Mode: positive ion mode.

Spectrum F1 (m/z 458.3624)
over 30%:
400.320 [C26H42NO2+ (loss of C3H6O)] 458.362 [C29H48NO3+ precursor]
5 to 30%:
91.063 91.069 196.169 [C12H22NO+] 260.201 [C17H26NO+]
up to 5%:
122.097 [C8H12N+] 157.102 [C12H13+] 189.939 302.850 446.343
Best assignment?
The ion is C29H48NO3+. (p = 0.96). Retention time: 288 s.

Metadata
Sample origin: Mus musculus
Mass spectrometer: Q Exactive
Material: liver
Genotype: wild type
Extract: 70% methanol
Dataset: BAAT knockout mouse metabolome
Accession: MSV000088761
